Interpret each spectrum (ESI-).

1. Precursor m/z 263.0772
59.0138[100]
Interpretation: Ion C10H15O8-, likely [M-H]- of C10H16O8; structure open. Confidence 0.96. CE 27.5.
Annotated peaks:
59.0138 C2H3O2-

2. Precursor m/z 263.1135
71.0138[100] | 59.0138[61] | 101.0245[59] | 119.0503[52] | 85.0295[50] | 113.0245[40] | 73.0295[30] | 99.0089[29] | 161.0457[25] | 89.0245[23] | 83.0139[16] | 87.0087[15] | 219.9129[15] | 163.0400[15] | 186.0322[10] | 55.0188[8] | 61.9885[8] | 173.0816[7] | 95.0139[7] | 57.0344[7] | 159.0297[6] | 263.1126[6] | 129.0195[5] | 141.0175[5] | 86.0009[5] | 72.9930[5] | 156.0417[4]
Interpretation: Ion C11H19O7-, likely [M-H]- of C11H20O7; structure open. Confidence 0.95. CE 27.5.
Annotated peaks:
55.0188 C3H3O-
57.0344 C3H5O-
59.0138 C2H3O2-
71.0138 C3H3O2-
72.9930 C2HO3-
73.0295 C3H5O2-
83.0139 C4H3O2-
85.0295 C4H5O2-
87.0087 C3H3O3-
89.0245 C3H5O3-
95.0139 C5H3O2-
99.0089 C4H3O3-
101.0245 C4H5O3-
113.0245 C5H5O3-
119.0503 C8H7O-
129.0195 C5H5O4-
159.0297 C6H7O5-
161.0457 C6H9O5-
163.0400 C9H7O3-
173.0816 C8H13O4-
263.1126 precursor

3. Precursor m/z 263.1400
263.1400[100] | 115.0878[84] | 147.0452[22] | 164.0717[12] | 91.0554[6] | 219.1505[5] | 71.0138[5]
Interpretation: Level 2: Valylphenylalanine | C14H20N2O3 | [M-H]- | CC(C)C(N)C(=O)NC(Cc1ccccc1)C(=O)O. CE 27.5.
Annotated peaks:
91.0554 C7H7- (piece *Cc1ccccc1)
115.0878 C5H11N2O- (piece *NC(=O)C(N)C(C)C)
147.0452 C9H7O2- (piece *C(Cc1ccccc1)C(=O)O)
164.0717 C9H10NO2- (piece *NC(Cc1ccccc1)C(=O)O)
219.1505 C13H19N2O-
263.1400 precursor

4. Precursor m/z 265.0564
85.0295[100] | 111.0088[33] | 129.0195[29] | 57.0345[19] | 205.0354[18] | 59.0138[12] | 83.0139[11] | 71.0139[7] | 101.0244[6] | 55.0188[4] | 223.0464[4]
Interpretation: Composition C9H13O9-; not identified further. Confidence 1.00. CE 27.5.
Annotated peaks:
55.0188 C3H3O-
57.0345 C3H5O-
59.0138 C2H3O2-
71.0139 C3H3O2-
83.0139 C4H3O2-
85.0295 C4H5O2-
101.0244 C4H5O3-
111.0088 C5H3O3-
129.0195 C5H5O4-
205.0354 C7H9O7-
223.0464 C7H11O8-

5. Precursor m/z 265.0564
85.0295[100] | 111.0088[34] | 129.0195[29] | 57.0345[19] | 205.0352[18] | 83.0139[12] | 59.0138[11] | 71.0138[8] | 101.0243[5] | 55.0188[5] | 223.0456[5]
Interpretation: Composition C9H13O9-; not identified further. Confidence 1.00. CE 27.5.
Annotated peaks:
55.0188 C3H3O-
57.0345 C3H5O-
59.0138 C2H3O2-
71.0138 C3H3O2-
83.0139 C4H3O2-
85.0295 C4H5O2-
101.0243 C4H5O3-
111.0088 C5H3O3-
129.0195 C5H5O4-
205.0352 C7H9O7-
223.0456 C7H11O8-

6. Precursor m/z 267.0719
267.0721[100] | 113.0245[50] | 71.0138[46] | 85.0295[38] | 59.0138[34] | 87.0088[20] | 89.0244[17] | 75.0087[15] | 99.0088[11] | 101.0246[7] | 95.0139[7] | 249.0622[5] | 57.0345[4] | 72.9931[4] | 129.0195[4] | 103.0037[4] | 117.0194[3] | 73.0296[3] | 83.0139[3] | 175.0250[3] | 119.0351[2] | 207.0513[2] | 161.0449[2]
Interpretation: Ion C9H15O9-, likely [M-H]- of C9H16O9; structure open. Confidence 0.99. CE 27.5.
Annotated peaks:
57.0345 C3H5O-
59.0138 C2H3O2-
71.0138 C3H3O2-
72.9931 C2HO3-
73.0296 C3H5O2-
75.0087 C2H3O3-
83.0139 C4H3O2-
85.0295 C4H5O2-
87.0088 C3H3O3-
89.0244 C3H5O3-
95.0139 C5H3O2-
99.0088 C4H3O3-
101.0246 C4H5O3-
103.0037 C3H3O4-
113.0245 C5H5O3-
117.0194 C4H5O4-
119.0351 C4H7O4-
129.0195 C5H5O4-
175.0250 C6H7O6-
207.0513 C7H11O7-
249.0622 C9H13O8-
267.0721 precursor
Structure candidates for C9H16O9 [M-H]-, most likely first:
O=C(O)C1OC(OCC(O)CO)C(O)C(O)C1O (in silico) (0.06)
O=C(O)C1OC(C(O)C(O)CO)C(O)C(O)C1O (0.05)
O=C(O)C1OC(OC(CO)CO)C(O)C(O)C1O (in silico) (0.04)
not listed (0.85)

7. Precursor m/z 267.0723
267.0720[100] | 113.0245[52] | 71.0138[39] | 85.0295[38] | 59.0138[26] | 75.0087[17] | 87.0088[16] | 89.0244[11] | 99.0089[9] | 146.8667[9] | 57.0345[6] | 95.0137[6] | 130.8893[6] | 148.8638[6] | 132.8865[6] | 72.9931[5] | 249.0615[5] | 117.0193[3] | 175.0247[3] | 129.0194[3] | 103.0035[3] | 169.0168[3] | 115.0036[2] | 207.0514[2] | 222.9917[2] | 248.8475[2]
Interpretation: Ion C9H15O9-, likely [M-H]- of C9H16O9; structure open. Confidence 0.98. CE 27.5.
Annotated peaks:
57.0345 C3H5O-
59.0138 C2H3O2-
71.0138 C3H3O2-
72.9931 C2HO3-
75.0087 C2H3O3-
85.0295 C4H5O2-
87.0088 C3H3O3-
89.0244 C3H5O3-
95.0137 C5H3O2-
99.0089 C4H3O3-
103.0035 C3H3O4-
113.0245 C5H5O3-
115.0036 C4H3O4-
117.0193 C4H5O4-
129.0194 C5H5O4-
175.0247 C6H7O6-
207.0514 C7H11O7-
249.0615 C9H13O8-
267.0720 precursor
Structure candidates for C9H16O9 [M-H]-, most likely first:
O=C(O)C1OC(OCC(O)CO)C(O)C(O)C1O (in silico) (0.06)
O=C(O)C1OC(C(O)C(O)CO)C(O)C(O)C1O (0.05)
O=C(O)C1OC(OC(CO)CO)C(O)C(O)C1O (in silico) (0.04)
not listed (0.85)

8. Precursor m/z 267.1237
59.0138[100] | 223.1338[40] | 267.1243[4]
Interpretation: Ion C14H19O5-, likely [M-H]- of C14H20O5; structure open. Confidence 0.98. CE 27.5.
Annotated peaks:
59.0138 C2H3O2-
223.1338 C13H19O3-
267.1243 precursor

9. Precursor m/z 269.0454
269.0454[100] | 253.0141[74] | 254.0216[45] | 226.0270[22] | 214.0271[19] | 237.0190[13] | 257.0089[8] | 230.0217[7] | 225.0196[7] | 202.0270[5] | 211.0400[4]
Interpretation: Ion C15H9O5-, likely [M-H]- of C15H10O5; structure open. Confidence 0.96. CE 27.5.
Annotated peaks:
211.0400 C13H7O3-
269.0454 precursor

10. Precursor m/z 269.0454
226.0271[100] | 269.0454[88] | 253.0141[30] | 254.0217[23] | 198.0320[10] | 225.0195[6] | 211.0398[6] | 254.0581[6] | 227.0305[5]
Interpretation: Ion C15H9O5-, likely [M-H]- of C15H10O5; structure open. Confidence 0.99. CE 27.5.
Annotated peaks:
211.0398 C13H7O3-
269.0454 precursor

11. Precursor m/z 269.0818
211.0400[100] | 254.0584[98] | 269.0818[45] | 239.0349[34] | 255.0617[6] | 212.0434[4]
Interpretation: Composition C16H13O4-; not identified further. Confidence 1.00. CE 27.5.
Annotated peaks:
211.0400 C13H7O3-
254.0584 C15H10O4-•
269.0818 precursor

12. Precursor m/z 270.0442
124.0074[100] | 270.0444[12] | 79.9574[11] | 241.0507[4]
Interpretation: Ion C11H12NO5S-, likely [M-H]- of C11H13NO5S; structure open. Confidence 0.97. CE 27.5.
Annotated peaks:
124.0074 C2H6NO3S-
270.0444 precursor

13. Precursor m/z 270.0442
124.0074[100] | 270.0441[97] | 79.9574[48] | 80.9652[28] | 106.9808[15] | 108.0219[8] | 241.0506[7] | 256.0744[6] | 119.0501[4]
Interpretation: Ion C11H12NO5S-, likely [M-H]- of C11H13NO5S; structure open. Confidence 0.96. CE 27.5.
Annotated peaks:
80.9652 HO3S-
106.9808 C2H3O3S-
119.0501 C8H7O-
124.0074 C2H6NO3S-
270.0441 precursor

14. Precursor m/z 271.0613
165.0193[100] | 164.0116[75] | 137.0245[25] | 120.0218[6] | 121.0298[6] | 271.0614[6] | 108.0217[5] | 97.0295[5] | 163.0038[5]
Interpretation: Composition C15H11O5-; not identified further. Confidence 1.00. CE 27.5.
Annotated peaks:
97.0295 C5H5O2-
121.0298 C7H5O2-
137.0245 C7H5O3-
165.0193 C8H5O4-
271.0614 precursor

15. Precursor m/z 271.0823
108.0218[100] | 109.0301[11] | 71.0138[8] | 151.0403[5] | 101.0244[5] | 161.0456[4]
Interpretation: C12H16O7, seen as [M-H]-. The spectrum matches Arbutin, OCC1OC(Oc2ccc(O)cc2)C(O)C(O)C1O (MSI level 2). Regioisomers cannot be ruled out by MS2. CE 27.5.
Annotated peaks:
71.0138 C3H3O2-
101.0244 C4H5O3-
108.0218 C6H4O2-•
109.0301 C6H5O2-
151.0403 C8H7O3-
161.0456 C6H9O5-

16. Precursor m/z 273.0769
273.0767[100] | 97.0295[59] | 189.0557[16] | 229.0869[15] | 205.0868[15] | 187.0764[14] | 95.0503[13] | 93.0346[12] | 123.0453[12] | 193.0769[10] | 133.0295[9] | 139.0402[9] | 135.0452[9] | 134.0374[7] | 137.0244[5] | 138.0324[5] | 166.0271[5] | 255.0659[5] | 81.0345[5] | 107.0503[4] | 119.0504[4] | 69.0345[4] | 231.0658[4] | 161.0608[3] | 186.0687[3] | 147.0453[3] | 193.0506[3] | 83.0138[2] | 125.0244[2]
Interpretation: Level 2: Afzelechin | C15H14O5 | [M-H]- | Oc1ccc(C2Oc3cc(O)cc(O)c3CC2O)cc1. CE 27.5.
Annotated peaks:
69.0345 C4H5O-
81.0345 C5H5O-
83.0138 C4H3O2-
93.0346 C6H5O- (piece *c1ccc(O)cc1)
95.0503 C6H7O-
97.0295 C5H5O2-
107.0503 C7H7O-
119.0504 C8H7O-
123.0453 C7H7O2-
125.0244 C6H5O3-
133.0295 C8H5O2-
134.0374 C8H6O2-•
135.0452 C8H7O2-
137.0244 C7H5O3-
139.0402 C7H7O3-
147.0453 C9H7O2-
161.0608 C10H9O2-
187.0764 C12H11O2-
189.0557 C11H9O3-
229.0869 C14H13O3-
273.0767 precursor

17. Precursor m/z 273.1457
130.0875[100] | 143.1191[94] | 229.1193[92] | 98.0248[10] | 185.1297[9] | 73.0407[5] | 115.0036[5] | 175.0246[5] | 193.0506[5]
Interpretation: Ion C12H21N2O5-, likely [M-H]- of C12H22N2O5; structure open. Class: Carboxylic acids and derivatives. Confidence 0.98. CE 27.5.
Annotated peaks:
73.0407 C2H5N2O-
98.0248 C4H4NO2-
115.0036 C4H3O4-
130.0875 C6H12NO2-
143.1191 C7H15N2O-
185.1297 C9H17N2O2-
229.1193 C10H17N2O4-
Structure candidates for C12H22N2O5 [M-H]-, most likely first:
CCC(C)C(NC(=O)C(NC(C)=O)C(C)O)C(=O)O (in silico) (0.07)
CC(=O)NC(C(=O)NC(CC(C)C)C(=O)O)C(C)O (in silico) (0.03)
not listed (0.90)

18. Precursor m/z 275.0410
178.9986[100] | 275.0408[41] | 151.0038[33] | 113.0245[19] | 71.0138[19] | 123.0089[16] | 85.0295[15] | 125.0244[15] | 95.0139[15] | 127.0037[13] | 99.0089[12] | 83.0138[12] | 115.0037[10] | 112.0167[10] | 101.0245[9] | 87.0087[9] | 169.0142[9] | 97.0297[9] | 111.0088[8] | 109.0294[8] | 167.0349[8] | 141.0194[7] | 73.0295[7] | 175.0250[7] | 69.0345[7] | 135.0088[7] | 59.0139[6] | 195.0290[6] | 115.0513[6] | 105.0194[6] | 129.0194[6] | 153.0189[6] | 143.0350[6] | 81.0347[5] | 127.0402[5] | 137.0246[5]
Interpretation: Composition C10H11O9-; not identified further. Confidence 0.97. CE 27.5.
Annotated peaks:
59.0139 C2H3O2-
69.0345 C4H5O-
71.0138 C3H3O2-
73.0295 C3H5O2-
81.0347 C5H5O-
83.0138 C4H3O2-
85.0295 C4H5O2-
87.0087 C3H3O3-
95.0139 C5H3O2-
97.0297 C5H5O2-
99.0089 C4H3O3-
101.0245 C4H5O3-
105.0194 C3H5O4-
109.0294 C6H5O2-
111.0088 C5H3O3-
112.0167 C5H4O3-•
113.0245 C5H5O3-
115.0037 C4H3O4-
125.0244 C6H5O3-
127.0037 C5H3O4-
127.0402 C6H7O3-
129.0194 C5H5O4-
137.0246 C7H5O3-
141.0194 C6H5O4-
143.0350 C6H7O4-
153.0189 C7H5O4-
167.0349 C8H7O4-
169.0142 C7H5O5-
175.0250 C6H7O6-
275.0408 precursor

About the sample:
Source given for the study: Arundina graminifolia
Acquired on: Q Exactive
Project: Reference metabolome of Arundina graminifolia, several tissues, redundant spectra removed
